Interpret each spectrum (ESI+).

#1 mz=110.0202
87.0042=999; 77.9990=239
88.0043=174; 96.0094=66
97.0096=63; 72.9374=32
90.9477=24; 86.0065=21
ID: Unknown. Eluted at 5.5 min.

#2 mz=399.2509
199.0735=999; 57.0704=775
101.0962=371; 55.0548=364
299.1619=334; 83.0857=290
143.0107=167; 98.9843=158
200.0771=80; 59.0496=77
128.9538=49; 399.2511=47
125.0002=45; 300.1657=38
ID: [M+H]+ of C18H39O7P: Tri(butoxyethyl)phosphate, CCCCOCCOP(=O)(OCCOCCCC)OCCOCCCC. Likely class: Organic phosphoric acids and derivatives. Estimated probability 0.97. Eluted at 5.5 min.
Possible structures for C18H39O7P [M+H]+ (probability): 0.97 Tri(butoxyethyl)phosphate, CCCCOCCOP(=O)(OCCOCCCC)OCCOCCCC; 0.03 other
Peaks: 55.0548: C4H7+; 57.0704: C4H9+; 59.0496: C3H7O+; 83.0857: C6H11+; 98.9843: H4O4P+; 101.0962: C6H13O+; 125.0002: C2H6O4P+; 143.0107: C2H8O5P+; 199.0735: C6H16O5P+; 299.1619: C12H28O6P+ loss of C6H12O; 399.2511: precursor

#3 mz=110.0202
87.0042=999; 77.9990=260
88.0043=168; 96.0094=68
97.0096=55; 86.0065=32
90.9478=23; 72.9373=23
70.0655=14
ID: Unknown. Eluted at 5.3 min.

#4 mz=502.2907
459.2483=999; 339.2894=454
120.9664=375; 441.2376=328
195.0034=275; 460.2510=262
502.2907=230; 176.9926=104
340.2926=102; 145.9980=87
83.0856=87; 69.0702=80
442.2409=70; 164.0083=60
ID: LPE 18:1, C23H46NO7P, [M+Na]+ (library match). Class: lysophosphatidylethanolamine. Eluted at 5.3 min.
Peaks: 83.0856: C6H11+; 145.9980: C2H6NNaO3P+; 164.0083: C2H8NNaO4P+; 176.9926: C3H7NaO5P+; 195.0034: C3H9NaO6P+; 339.2894: C21H39O3+ loss of C2H7NNaO4P; 441.2376: C21H39NaO6P+ loss of C2H7NO; 459.2483: C21H41NaO7P+ loss of C2H5N; 502.2907: precursor

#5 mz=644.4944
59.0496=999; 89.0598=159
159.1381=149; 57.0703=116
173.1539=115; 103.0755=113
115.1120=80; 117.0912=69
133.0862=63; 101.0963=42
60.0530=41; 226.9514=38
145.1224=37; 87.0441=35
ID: Likely formula C32H66O11 ([M+NH4]+, ion C32H70NO11+). Likely class: Organooxygen compounds. Estimated probability 0.91. Eluted at 5.4 min.
Peaks: 57.0703: C4H9+; 59.0496: C3H7O+; 89.0598: C4H9O2+; 101.0963: C6H13O+; 103.0755: C5H11O2+; 115.1120: C7H15O+; 117.0912: C6H13O2+; 133.0862: C6H13O3+; 159.1381: C9H19O2+; 173.1539: C10H21O2+

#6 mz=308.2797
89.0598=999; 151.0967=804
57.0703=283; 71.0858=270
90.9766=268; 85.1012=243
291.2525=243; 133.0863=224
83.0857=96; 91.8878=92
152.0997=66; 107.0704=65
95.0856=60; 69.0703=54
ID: Likely formula C16H34O4 ([M+NH4]+, ion C16H38NO4+). Likely class: Organooxygen compounds. Estimated probability 0.97. Eluted at 5.4 min.
Possible structures for C16H34O4 [M+NH4]+ (probability): 0.49 2-[2-(2-decoxyethoxy)ethoxy]ethanol, CCCCCCCCCCOCCOCCOCCO; 0.14 2-[2-[2-(8-methylnonoxy)ethoxy]ethoxy]ethanol, CC(C)CCCCCCCOCCOCCOCCO; 0.06 2-[2-[2-(3-methylnonoxy)ethoxy]ethoxy]ethanol, CCCCCCC(C)CCOCCOCCOCCO; 0.04 2-[2-[2-(7-methylnonoxy)ethoxy]ethoxy]ethanol, CCC(C)CCCCCCOCCOCCOCCO; 0.27 other
Peaks: 57.0703: C4H9+; 69.0703: C5H9+; 71.0858: C5H11+; 83.0857: C6H11+; 85.1012: C6H13+; 95.0856: C7H11+; 107.0704: C4H11O3+; 151.0967: C6H15O4+ loss of C10H23N; 291.2525: C16H35O4+ loss of NH3

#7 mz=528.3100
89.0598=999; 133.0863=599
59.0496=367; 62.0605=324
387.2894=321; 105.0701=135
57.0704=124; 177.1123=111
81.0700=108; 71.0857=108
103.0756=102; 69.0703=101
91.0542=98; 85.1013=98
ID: Lipid: LPE 22:5 (C27H46NO7P, [M+H]+). Eluted at 5.3 min.
Peaks: 57.0704: C4H9+; 59.0496: C3H7O+; 62.0605: C2H8NO+; 69.0703: C5H9+; 71.0857: C5H11+; 81.0700: C6H9+; 85.1013: C6H13+; 91.0542: C7H7+; 103.0756: C5H11O2+; 105.0701: C8H9+; 387.2894: C25H39O3+ loss of C2H8NO4P

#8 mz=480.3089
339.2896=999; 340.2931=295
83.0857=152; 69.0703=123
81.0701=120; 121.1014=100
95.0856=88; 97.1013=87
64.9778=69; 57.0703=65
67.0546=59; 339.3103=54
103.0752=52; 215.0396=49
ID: [M+H]+ of LPE 18:1, C23H46NO7P (rule-based lipid annotation). The chain is known only by its carbons and double bonds. Eluted at 5.2 min.
Peaks: 57.0703: C4H9+; 67.0546: C5H7+; 69.0703: C5H9+; 81.0701: C6H9+; 83.0857: C6H11+; 95.0856: C7H11+; 97.1013: C7H13+; 103.0752: C5H11O2+; 121.1014: C9H13+; 339.2896: C21H39O3+ loss of C2H8NO4P

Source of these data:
Source: Homo sapiens
Acquired on: Q Exactive
Study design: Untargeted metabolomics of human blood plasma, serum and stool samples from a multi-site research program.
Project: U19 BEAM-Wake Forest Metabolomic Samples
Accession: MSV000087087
